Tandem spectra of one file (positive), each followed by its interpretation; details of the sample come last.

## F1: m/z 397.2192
vs (60-100%):
110.0714 [C5H8N3+], 84.0440 [C4H6NO+]
s (25-60%):
227.1144 [C9H15N4O3+ (C8H14N2O2 lost)]
m (5-25%):
86.0956 [C5H12N+], 102.0559 [C4H8NO2+], 148.0608 [C5H10NO4+], 290.1627, 241.0833, 130.0508 [C5H8NO3+], 120.0826, 228.1186, 308.1713 [C14H22N5O3+ (C3H7NO2 lost)], 111.0741, 260.0954
Interpretation: Likely formula C17H28N6O5 ([M+H]+, ion C17H29N6O5+). Class: Polypeptides. Confidence 0.97. Elutes at 4.0 min.
Chance of each structure for C17H28N6O5 [M+H]+: CCC(C)C(NC(=O)CN)C(=O)NC(Cc1cnc[nH]1)C(=O)NC(C)C(=O)O (in silico) 0.11; not listed 0.89

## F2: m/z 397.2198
vs (60-100%):
110.0719 [C5H8N3+]
s (25-60%):
227.1139 [C9H15N4O3+ (C8H14N2O2 lost)], 84.0436 [C4H6NO+], 86.0959 [C5H12N+]
m (5-25%):
102.0553 [C4H8NO2+], 143.1175 [C7H15N2O+], 130.0511, 209.1030 [C9H13N4O2+ (C8H16N2O3 lost)], 111.0771, 83.0606 [C4H7N2+], 228.1170, 120.0818 [C8H10N+], 241.0813 [C10H13N2O5+ (C7H16N4 lost)], 308.1727 [C14H22N5O3+ (C3H7NO2 lost)]
Interpretation: Likely formula C17H28N6O5 ([M+H]+, ion C17H29N6O5+). Class: Polypeptides. Confidence 0.98. Elutes at 4.0 min.
Chance of each structure for C17H28N6O5 [M+H]+: CCC(C)C(NC(=O)CN)C(=O)NC(Cc1cnc[nH]1)C(=O)NC(C)C(=O)O (in silico) 0.11; not listed 0.89

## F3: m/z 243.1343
vs (60-100%):
120.0811 [C8H10N+ (C3H9NO4 lost)]
s (25-60%):
166.0868 [C9H12NO2+ (C2H7NO2 lost)], 103.0546 [C8H7+ (C3H12N2O4 lost)]
m (5-25%):
70.0645 [C4H8N+ (C7H11NO4 lost)], 56.0502 [C3H6N+ (C8H13NO4 lost)], 79.0543 [C6H7+ (C5H12N2O4 lost)], 84.0444 [C4H6NO+ (C7H13NO3 lost)], 86.0962 [C5H12N+ (C6H7NO4 lost)], 77.0371, 69.0686, 91.0534 [C7H7+ (C4H12N2O4 lost)], 105.0450 [C6H5N2+ (C5H14O4 lost)]
w (0-5%):
93.0681, 107.0476
Interpretation: The ion is C11H19N2O4+. Confidence 0.99. Elutes at 4.0 min.

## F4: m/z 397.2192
vs (60-100%):
110.0716 [C5H8N3+], 227.1144 [C9H15N4O3+ (C8H14N2O2 lost)]
s (25-60%):
84.0441 [C4H6NO+], 86.0958 [C5H12N+]
m (5-25%):
102.0553 [C4H8NO2+], 93.0444 [C5H5N2+], 83.0593, 308.1700, 130.0491 [C5H8NO3+], 209.1022, 120.0810 [C8H10N+], 143.1194, 148.0600 [C5H10NO4+], 290.1587
Interpretation: Likely formula C17H28N6O5 ([M+H]+, ion C17H29N6O5+). Class: Polypeptides. Confidence 0.98. Elutes at 4.0 min.
Chance of each structure for C17H28N6O5 [M+H]+: CCC(C)C(NC(=O)CN)C(=O)NC(Cc1cnc[nH]1)C(=O)NC(C)C(=O)O (in silico) 0.11; not listed 0.89

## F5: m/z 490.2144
vs (60-100%):
203.1022 [C8H15N2O4+], 70.0648 [C4H8N+]
s (25-60%):
217.0825 [C8H13N2O5+], 86.0964 [C5H12N+]
m (5-25%):
204.1063, 71.0688, 129.1040, 229.1198, 270.1075, 74.0605 [C3H8NO+], 169.0999, 201.1208, 288.1199 [C11H18N3O6+], 274.1428
Interpretation: Likely formula C19H31N5O10 ([M+H]+, ion C19H32N5O10+). Class: Polypeptides. Confidence 0.95. Elutes at 4.0 min.

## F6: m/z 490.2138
vs (60-100%):
203.1029 [C8H15N2O4+], 70.0644 [C4H8N+]
s (25-60%):
217.0818 [C8H13N2O5+]
m (5-25%):
86.0953, 129.0663 [C5H9N2O2+], 204.1068, 274.1389 [C11H20N3O5+], 74.0589, 84.0429, 141.1024 [C7H13N2O+], 288.1184 [C11H18N3O6+], 245.0780 [C9H13N2O6+], 171.0765 [C7H11N2O3+], 127.0512 [C5H7N2O2+]
Interpretation: Likely formula C19H31N5O10 ([M+H]+, ion C19H32N5O10+). Class: Polypeptides. Confidence 0.95. Elutes at 4.0 min.

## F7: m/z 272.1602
vs (60-100%):
70.0645 [C4H8N+]
s (25-60%):
127.0873 [C6H11N2O+ (C6H11NO3 lost)]
m (5-25%):
84.0798, 155.0816 [C7H11N2O2+ (C5H11NO2 lost)], 84.0443 [C4H6NO+ (C8H16N2O3 lost)], 71.0689, 215.1425, 110.0720 [C5H8N3+ (C7H14O4 lost)]
w (0-5%):
243.1135
Interpretation: Likely formula C12H21N3O4 ([M+H]+, ion C12H22N3O4+). Class: Polypeptides. Confidence 0.94. Elutes at 4.0 min.
Chance of each structure for C12H21N3O4 [M+H]+: Gly-Pro-Val, CC(C)C(NC(=O)C1CCCN1C(=O)CN)C(=O)O 0.53; not listed 0.47

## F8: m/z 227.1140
vs (60-100%):
70.0646 [C4H8N+ (C5H7N3O3 lost)]
s (25-60%):
86.0961 [C5H12N+ (C4H3N3O3 lost)]
m (5-25%):
147.1131, 110.0709 [C5H8N3+ (C4H7NO3 lost)], 69.0691 [C5H9+ (C4H6N4O3 lost)], 84.0811 [C5H10N+ (C4H5N3O3 lost)], 171.1126 [C8H15N2O2+ (CN2O lost)], 129.1015 [C6H13N2O+ (C3H2N2O2 lost)], 56.9419, 213.1254, 71.0612 [C3H7N2+ (C6H8N2O3 lost)]
w (0-5%):
126.0571, 156.0749, 81.0328 [C5H5O+ (C4H10N4O2 lost)]
Interpretation: The ion is C9H15N4O3+. Possibly formed in the source. Confidence 0.96. Elutes at 4.0 min.

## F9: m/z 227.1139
vs (60-100%):
70.0647 [C4H8N+ (C5H7N3O3 lost)]
s (25-60%):
86.0957 [C5H12N+ (C4H3N3O3 lost)]
m (5-25%):
84.0804 [C5H10N+ (C4H5N3O3 lost)], 110.0721 [C5H8N3+ (C4H7NO3 lost)], 130.0887, 87.0997, 147.1122
w (0-5%):
152.1063, 69.0693 [C5H9+ (C4H6N4O3 lost)]
Interpretation: The ion is C9H15N4O3+. Possibly formed in the source. Confidence 0.96. Elutes at 4.0 min.

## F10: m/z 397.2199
vs (60-100%):
110.0716 [C5H8N3+]
s (25-60%):
227.1145 [C9H15N4O3+ (C8H14N2O2 lost)]
m (5-25%):
143.1173 [C7H15N2O+], 84.0440 [C4H6NO+], 86.0960 [C5H12N+], 83.0594, 102.0554 [C4H8NO2+], 209.1045, 111.0747, 228.1171
w (0-5%):
241.0818 [C10H13N2O5+ (C7H16N4 lost)], 69.0692 [C5H9+], 397.2221 [C17H29N6O5+ precursor], 290.1633
Interpretation: Likely formula C17H28N6O5 ([M+H]+, ion C17H29N6O5+). Class: Polypeptides. Confidence 0.98. Elutes at 4.0 min.
Chance of each structure for C17H28N6O5 [M+H]+: CCC(C)C(NC(=O)CN)C(=O)NC(Cc1cnc[nH]1)C(=O)NC(C)C(=O)O (in silico) 0.11; not listed 0.89

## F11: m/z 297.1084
vs (60-100%):
136.0759 [C8H10NO+ (C5H7NO5 lost)]
s (25-60%):
91.0543 [C7H7+], 165.0550 [C9H9O3+ (C4H8N2O3 lost)], 119.0495 [C8H7O+ (C5H10N2O5 lost)], 95.0487 [C6H7O+]
m (5-25%):
74.0227, 182.0831 [C12H10N2+•], 70.0280 [C3H4NO+], 88.0381, 123.0437 [C7H7O2+ (C6H10N2O4 lost)], 205.0975 [C11H13N2O2+ (C2H4O4 lost)], 251.1036 [C12H15N2O4+ (CH2O2 lost)], 120.0803 [C8H10N+ (C5H7NO6 lost)], 162.0536
Interpretation: Likely formula C13H16N2O6 ([M+H]+, ion C13H17N2O6+). Confidence 0.92. Elutes at 4.0 min.
Chance of each structure for C13H16N2O6 [M+H]+: NC(CC(=O)NC(Cc1ccc(O)cc1)C(=O)O)C(=O)O 0.52; Aspartyltyrosine, NC(CC(=O)O)C(=O)NC(Cc1ccc(O)cc1)C(=O)O 0.16; not listed 0.32

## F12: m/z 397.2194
vs (60-100%):
110.0715 [C5H8N3+], 227.1144 [C9H15N4O3+ (C8H14N2O2 lost)]
m (5-25%):
84.0438 [C4H6NO+], 86.0963 [C5H12N+], 102.0558 [C4H8NO2+], 143.1180 [C7H15N2O+], 308.1721 [C14H22N5O3+ (C3H7NO2 lost)], 83.0599 [C4H7N2+], 209.1039 [C9H13N4O2+ (C8H16N2O3 lost)], 148.0616 [C6H6N5+], 130.0497 [C5H8NO3+], 241.0822 [C10H13N2O5+ (C7H16N4 lost)], 228.1175
w (0-5%):
290.1596
Interpretation: Likely formula C17H28N6O5 ([M+H]+, ion C17H29N6O5+). Class: Polypeptides. Confidence 0.99. Elutes at 4.1 min.
Chance of each structure for C17H28N6O5 [M+H]+: CCC(C)C(NC(=O)CN)C(=O)NC(Cc1cnc[nH]1)C(=O)NC(C)C(=O)O (in silico) 0.11; not listed 0.89

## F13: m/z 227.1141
vs (60-100%):
70.0645 [C4H8N+ (C5H7N3O3 lost)]
s (25-60%):
86.0962 [C5H12N+ (C4H3N3O3 lost)]
m (5-25%):
110.0707 [C5H8N3+ (C4H7NO3 lost)], 69.0695 [C5H9+ (C4H6N4O3 lost)], 147.1116, 84.0801 [C5H10N+ (C4H5N3O3 lost)], 87.0979, 129.1007, 83.0596 [C4H7N2+ (C5H8N2O3 lost)], 71.0687, 166.9578
w (0-5%):
120.0796, 211.1492
Interpretation: The ion is C9H15N4O3+. Possibly formed in the source. Confidence 0.96. Elutes at 4.1 min.

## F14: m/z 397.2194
vs (60-100%):
110.0714 [C5H8N3+]
s (25-60%):
227.1141 [C9H15N4O3+ (C8H14N2O2 lost)]
m (5-25%):
86.0958 [C5H12N+], 84.0440 [C4H6NO+], 102.0556 [C4H8NO2+], 83.0604 [C4H7N2+], 308.1714 [C14H22N5O3+ (C3H7NO2 lost)], 143.1174 [C7H15N2O+], 111.0749, 228.1167, 209.1052, 93.0452 [C5H5N2+], 290.1605 [C14H20N5O2+ (C3H9NO3 lost)]
w (0-5%):
156.0777 [C6H10N3O2+]
Interpretation: Likely formula C17H28N6O5 ([M+H]+, ion C17H29N6O5+). Class: Polypeptides. Confidence 0.96. Elutes at 4.1 min.
Chance of each structure for C17H28N6O5 [M+H]+: CC(C)CC(NC(=O)CN)C(=O)NC(Cc1cnc[nH]1)C(=O)NC(C)C(=O)O (in silico) 0.12; CCC(C)C(NC(=O)CN)C(=O)NC(Cc1cnc[nH]1)C(=O)NC(C)C(=O)O (in silico) 0.10; not listed 0.78

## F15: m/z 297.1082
vs (60-100%):
136.0759 [C8H10NO+ (C5H7NO5 lost)]
s (25-60%):
182.0815 [C9H12NO3+ (C4H5NO3 lost)], 165.0541 [C9H9O3+ (C4H8N2O3 lost)], 91.0543 [C7H7+], 70.0283 [C3H4NO+], 119.0482
m (5-25%):
137.0790, 199.1063, 144.0446 [C9H6NO+ (C4H11NO5 lost)], 251.1061, 74.0223, 123.0447 [C7H7O2+ (C6H10N2O4 lost)], 100.0766 [C5H10NO+ (C8H7NO5 lost)], 107.0491 [C7H7O+ (C6H10N2O5 lost)]
Interpretation: Likely formula C13H16N2O6 ([M+H]+, ion C13H17N2O6+). Confidence 0.91. Elutes at 4.1 min.
Chance of each structure for C13H16N2O6 [M+H]+: NC(CC(=O)NC(Cc1ccc(O)cc1)C(=O)O)C(=O)O 0.52; Aspartyltyrosine, NC(CC(=O)O)C(=O)NC(Cc1ccc(O)cc1)C(=O)O 0.16; not listed 0.32

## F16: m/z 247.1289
vs (60-100%):
86.0962 [C5H12N+ (C5H7NO5 lost)]
s (25-60%):
141.1018 [C7H13N2O+ (C3H6O4 lost)], 88.0393 [C3H6NO2+ (C7H13NO3 lost)], 132.1027 [C6H14NO2+ (C4H5NO3 lost)], 166.0856 [C9H12NO2+ (CH7NO3 lost)], 69.0693 [C5H9+ (C5H10N2O5 lost)]
m (5-25%):
110.0237 [C5H4NO2+ (C5H15NO3 lost)], 201.1225, 212.0922 [C10H14NO4+ (H2O + NH3 lost)], 156.1020 [C8H14NO2+ (C2H5NO3 lost)], 187.1064, 120.0806 [C8H10N+ (C2H9NO5 lost)], 70.0279 [C3H4NO+ (C7H15NO4 lost)], 84.0815 [C5H10N+ (C5H9NO5 lost)]
Interpretation: Tentative: aspartylleucine (C10H18N2O5, [M+H]+), OC(=O)CC(N)C(=O)NC(CC(C)C)C(=O)O, or a close isomer. Class: Organic acids and derivatives > Carboxylic acids and derivatives. Elutes at 4.1 min.

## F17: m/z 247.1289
vs (60-100%):
86.0961 [C5H12N+ (C5H7NO5 lost)], 88.0388 [C3H6NO2+ (C7H13NO3 lost)]
s (25-60%):
132.1026 [C6H14NO2+ (C4H5NO3 lost)], 141.1031 [C7H13N2O+ (C3H6O4 lost)], 166.0864 [C9H12NO2+ (CH7NO3 lost)]
m (5-25%):
69.0695 [C5H9+ (C5H10N2O5 lost)], 201.1235 [C9H17N2O3+ (CH2O2 lost)], 212.0915 [C10H14NO4+ (H2O + NH3 lost)], 70.0277, 187.1084 [C8H15N2O3+ (C2H4O2 lost)], 156.1026 [C8H14NO2+ (C2H5NO3 lost)], 87.0552 [C3H7N2O+ (C7H12O4 lost)], 110.0242 [C5H4NO2+ (C5H15NO3 lost)], 98.0236 [C4H4NO2+ (C6H15NO3 lost)]
Interpretation: Putatively aspartylleucine (C10H18N2O5, [M+H]+): CC(C)CC(NC(=O)C(N)CC(=O)O)C(=O)O Stereochemistry is not determined. (Organic acids and derivatives > Carboxylic acids and derivatives). Elutes at 4.1 min.

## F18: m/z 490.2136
vs (60-100%):
203.1030 [C8H15N2O4+]
s (25-60%):
70.0644 [C4H8N+]
m (5-25%):
217.0824 [C8H13N2O5+], 74.0594 [C3H8NO+], 86.0960 [C5H12N+], 245.0802 [C14H13O4+], 84.0433, 274.1405 [C11H20N3O5+], 129.0676, 82.0644 [C5H8N+], 103.0621
Interpretation: Likely formula C19H31N5O10 ([M+H]+, ion C19H32N5O10+). Class: Polypeptides. Confidence 0.94. Elutes at 4.1 min.

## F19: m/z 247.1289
vs (60-100%):
86.0960 [C5H12N+ (C5H7NO5 lost)], 88.0387 [C3H6NO2+ (C7H13NO3 lost)]
s (25-60%):
141.1023 [C7H13N2O+ (C3H6O4 lost)], 132.1024 [C6H14NO2+ (C4H5NO3 lost)], 201.1228 [C9H17N2O3+ (CH2O2 lost)], 166.0868 [C9H12NO2+ (CH7NO3 lost)], 69.0695 [C5H9+ (C5H10N2O5 lost)], 70.0285 [C3H4NO+ (C7H15NO4 lost)]
m (5-25%):
98.0234 [C4H4NO2+ (C6H15NO3 lost)], 110.0236 [C5H4NO2+ (C5H15NO3 lost)], 156.1017 [C8H14NO2+ (C2H5NO3 lost)], 85.0388 [C3H5N2O+ (C7H14O4 lost)], 87.1005, 181.0608
Interpretation: C10H18N2O5, [M+H]+: aspartylleucine or an isomer (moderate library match). CC(C)CC(NC(=O)C(N)CC(=O)O)C(=O)O. (Carboxylic acids and derivatives). Elutes at 4.1 min.

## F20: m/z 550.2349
vs (60-100%):
72.0805 [C4H10N+], 217.0819 [C8H13N2O5+]
m (5-25%):
316.1506 [C13H22N3O6+], 74.0597 [C3H8NO+], 84.0441 [C4H6NO+], 189.0856, 229.1193 [C10H17N2O4+], 106.0504 [C3H8NO3+], 171.0760 [C7H11N2O3+], 127.0501 [C5H7N2O2+], 218.0857, 102.0552 [C4H8NO2+], 88.0384, 235.0962 [C13H15O4+]
Interpretation: Likely formula C21H35N5O12 ([M+H]+, ion C21H36N5O12+). Class: Carboxylic acids and derivatives. Confidence 0.97. Elutes at 4.1 min.
Chance of each structure for C21H35N5O12 [M+H]+: CC(C)C(NC(=O)C(CC(=O)O)NC(=O)C(N)C(C)O)C(=O)NC(CCC(=O)O)C(=O)NC(CO)C(=O)O (in silico) 0.13; not listed 0.87

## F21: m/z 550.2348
vs (60-100%):
72.0803 [C4H10N+], 217.0822 [C8H13N2O5+]
s (25-60%):
84.0438 [C4H6NO+], 74.0594 [C3H8NO+], 316.1508 [C13H22N3O6+]
m (5-25%):
235.0926 [C8H15N2O6+], 55.0543 [C4H7+], 106.0497 [C3H8NO3+], 102.0554 [C4H8NO2+], 189.0867 [C7H13N2O4+], 56.0488 [C3H6N+], 218.0848, 229.1202 [C13H15N3O+•], 128.0711 [C6H10NO2+]
Interpretation: Likely formula C21H35N5O12 ([M+H]+, ion C21H36N5O12+). Class: Carboxylic acids and derivatives. Confidence 0.97. Elutes at 4.1 min.
Chance of each structure for C21H35N5O12 [M+H]+: CC(C)C(NC(=O)C(CC(=O)O)NC(=O)C(N)C(C)O)C(=O)NC(CCC(=O)O)C(=O)NC(CO)C(=O)O (in silico) 0.13; not listed 0.87

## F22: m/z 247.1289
vs (60-100%):
86.0961 [C5H12N+ (C5H7NO5 lost)]
s (25-60%):
88.0388 [C3H6NO2+ (C7H13NO3 lost)], 132.1020 [C6H14NO2+ (C4H5NO3 lost)], 141.1023 [C7H13N2O+ (C3H6O4 lost)]
m (5-25%):
70.0280 [C3H4NO+ (C7H15NO4 lost)], 201.1232 [C9H17N2O3+ (CH2O2 lost)], 69.0693 [C5H9+ (C5H10N2O5 lost)], 166.0870 [C9H12NO2+ (CH7NO3 lost)], 156.1036, 187.1086 [C8H15N2O3+ (C2H4O2 lost)]
w (0-5%):
159.0584, 85.0392 [C3H5N2O+ (C7H14O4 lost)], 110.0243 [C5H4NO2+ (C5H15NO3 lost)]
Interpretation: C10H18N2O5, [M+H]+: aspartylleucine or an isomer (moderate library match). CC(C)CC(NC(=O)C(N)CC(=O)O)C(=O)O. Compound class: Organic acids and derivatives > Carboxylic acids and derivatives. Elutes at 4.1 min.

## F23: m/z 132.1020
vs (60-100%):
86.0966 [C5H12N+ (CH2O2 lost)]
m (5-25%):
103.0564, 87.0984, 69.0700 [C5H9+ (CH5NO2 lost)], 68.9983, 62.9828, 45.0527, 86.0616, 104.0553
w (0-5%):
45.9775
Interpretation: Likely formula C6H13NO2 ([M+H]+, ion C6H14NO2+). Class: Carboxylic acids and derivatives. Confidence 0.96. Elutes at 4.1 min.
Chance of each structure for C6H13NO2 [M+H]+: Leucine, CC(C)CC(N)C(=O)O 0.26; not listed 0.74

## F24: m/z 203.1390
vs (60-100%):
86.0959 [C5H12N+ (C4H7NO3 lost)]
s (25-60%):
185.0708, 132.1026 [C6H14NO2+ (C3H5NO lost)]
m (5-25%):
186.0744, 87.0998, 130.0639, 103.0606, 133.1055, 144.0654 [C6H10NO3+ (C3H9N lost)], 70.0634, 187.0990, 155.0608, 72.0792, 143.0297
Interpretation: Likely formula C9H18N2O3 ([M+H]+, ion C9H19N2O3+). Class: Carboxylic acids and derivatives. Confidence 0.95. Elutes at 4.1 min.
Chance of each structure for C9H18N2O3 [M+H]+: Ala-Leu, CC(C)CC(NC(=O)C(C)N)C(=O)O 0.26; Ala-Ile, CCC(C)C(NC(=O)C(C)N)C(=O)O 0.13; H-Beta-Ala-Leu-OH, CC(C)CC(NC(=O)CCN)C(=O)O 0.12; not listed 0.49

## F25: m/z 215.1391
vs (60-100%):
116.0711 [C5H10NO2+ from *N1CCCC1C(=O)O], 72.0802 [C4H10N+ valine immonium]
m (5-25%):
70.0646 [C4H8N+ pyrrolinium (proline/pyrrolidine immonium)], 55.0535 [C4H7+ (C6H12N2O3 lost)], 86.0962 [C5H12N+ (C5H7NO3 lost)], 117.0741
Interpretation: Putatively Valylproline (C10H18N2O3, [M+H]+): C1(C(=O)O)CCCN1C(=O)C(N)C(C)C. Class: Organic acids and derivatives / Carboxylic acids and derivatives. Elutes at 4.2 min.

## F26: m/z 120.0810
vs (60-100%):
120.0811 [C8H10N+ precursor], 103.0543 [C8H7+ (NH3 lost)]
m (5-25%):
78.9837, 93.0702 [C7H9+ (HCN lost)], 91.0538 [C7H7+ (CH3N lost)], 77.0389 [C6H5+ (C2H5N lost)], 105.0453, 51.0219
Interpretation: The ion is C8H10N+. Confidence 1.00. Elutes at 4.2 min.

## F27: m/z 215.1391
vs (60-100%):
116.0706 [C5H10NO2+ from *N1CCCC1C(=O)O], 72.0802 [C4H10N+ valine immonium]
s (25-60%):
70.0646 [C4H8N+ pyrrolinium (proline/pyrrolidine immonium)]
m (5-25%):
55.0543 [C4H7+ (C6H12N2O3 lost)], 86.0965 [C5H12N+ (C5H7NO3 lost)], 57.0566
Interpretation: C10H18N2O3, seen as [M+H]+. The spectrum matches Valylproline, C1CCN(C(=O)C(N)C(C)C)C1C(=O)O (MSI level 2). Belongs to Organic acids and derivatives > Carboxylic acids and derivatives. Elutes at 4.2 min.

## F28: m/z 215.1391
vs (60-100%):
116.0709 [C5H10NO2+ from *N1CCCC1C(=O)O], 72.0803 [C4H10N+ valine immonium]
m (5-25%):
70.0647 [C4H8N+ pyrrolinium (proline/pyrrolidine immonium)], 86.0958 [C5H12N+ (C5H7NO3 lost)], 55.0539 [C4H7+ (C6H12N2O3 lost)]
w (0-5%):
117.0742
Interpretation: [M+H]+, C10H18N2O3, CC(C)C(N)C(=O)N1CCCC1C(=O)O, Valylproline [level 2]. (Organic acids and derivatives > Carboxylic acids and derivatives). Elutes at 4.2 min.

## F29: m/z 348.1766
vs (60-100%):
86.0959 [C5H12N+]
s (25-60%):
217.0822 [C8H13N2O5+ (C6H13NO2 lost)]
m (5-25%):
130.0512, 69.0688, 173.1282 [C8H17N2O2+ (C6H9NO5 lost)], 144.0650 [C6H10NO3+], 235.0924 [C8H15N2O6+ (C6H11NO lost)], 84.0438 [C4H6NO+], 120.0659 [C4H10NO3+], 150.0571, 74.0230 [C2H4NO2+], 155.0827, 56.0499 [C3H6N+], 72.0796
Interpretation: Likely formula C14H25N3O7 ([M+H]+, ion C14H26N3O7+). Confidence 0.97. Elutes at 4.2 min.

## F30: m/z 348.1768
vs (60-100%):
86.0962 [C5H12N+]
s (25-60%):
173.1296 [C8H17N2O2+ (C6H9NO5 lost)]
m (5-25%):
217.0826 [C8H13N2O5+ (C6H13NO2 lost)], 235.0929 [C8H15N2O6+ (C6H11NO lost)], 144.0669, 74.0597 [C3H8NO+], 87.0990, 147.0769 [C5H11N2O3+], 173.0923 [C7H13N2O3+ (C7H13NO4 lost)], 84.0436 [C4H6NO+], 69.0694 [C5H9+], 130.0494 [C5H8NO3+], 70.0648 [C4H8N+], 136.0607 [C4H10NO4+]
Interpretation: Likely formula C14H25N3O7 ([M+H]+, ion C14H26N3O7+). Confidence 0.97. Elutes at 4.2 min.

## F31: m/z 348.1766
vs (60-100%):
86.0958 [C5H12N+]
s (25-60%):
173.1290 [C8H17N2O2+ (C6H9NO5 lost)], 217.0810, 235.0928 [C8H15N2O6+ (C6H11NO lost)]
m (5-25%):
69.0695 [C5H9+], 84.0434, 171.0761 [C7H11N2O3+ (C7H15NO4 lost)], 74.0590, 144.0659 [C6H10NO3+], 120.0672, 174.1317, 189.0897, 201.0865 [C8H13N2O4+ (C6H13NO3 lost)], 102.0539
Interpretation: Likely formula C14H25N3O7 ([M+H]+, ion C14H26N3O7+). Confidence 0.96. Elutes at 4.2 min.

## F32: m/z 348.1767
vs (60-100%):
86.0960 [C5H12N+]
m (5-25%):
217.0815 [C8H13N2O5+ (C6H13NO2 lost)], 173.1290 [C8H17N2O2+ (C6H9NO5 lost)], 235.0929 [C8H15N2O6+ (C6H11NO lost)], 74.0597 [C3H8NO+], 147.0770 [C5H11N2O3+], 120.0668, 144.0675, 174.1334, 69.0691 [C5H9+], 102.0545 [C4H8NO2+], 130.0498 [C5H8NO3+]
w (0-5%):
189.0861
Interpretation: Likely formula C14H25N3O7 ([M+H]+, ion C14H26N3O7+). Confidence 0.97. Elutes at 4.2 min.

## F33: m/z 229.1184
vs (60-100%):
70.0648 [C4H8N+ (C6H9NO4 lost)], 86.0961 [C5H12N+ (C5H5NO4 lost)]
m (5-25%):
72.0801 [C4H10N+ (C6H7NO4 lost)], 147.1135 [C6H15N2O2+ (C4H2O2 lost)], 71.0683, 84.0809 [C5H10N+ (C5H7NO4 lost)], 129.1021 [C6H13N2O+ (C4H4O3 lost)], 130.0862 [C6H12NO2+ (C4H5NO2 lost)], 211.1448, 69.0692 [C5H9+ (C5H8N2O4 lost)], 83.0585, 84.0437 [C4H6NO+ (C6H11NO3 lost)], 98.0592 [C5H8NO+ (C5H9NO3 lost)], 148.1190
Interpretation: The ion is C10H17N2O4+. Class: Carboxylic acids and derivatives. Confidence 1.00. Elutes at 4.2 min.

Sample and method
Organism: Pseudomonas aeruginosa
MS platform: timsTOF Pro
Preparation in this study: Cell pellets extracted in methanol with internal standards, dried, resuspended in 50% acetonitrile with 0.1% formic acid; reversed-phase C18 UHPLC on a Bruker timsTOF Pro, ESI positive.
This injection: extract: methanol; method: reversed-phase C18 LC-MS, ESI positive, timsTOF Pro; time: grown to OD600 about 2; medium: LB medium; strain: isolate ESP046; material: bacterial cell pellet
Dataset: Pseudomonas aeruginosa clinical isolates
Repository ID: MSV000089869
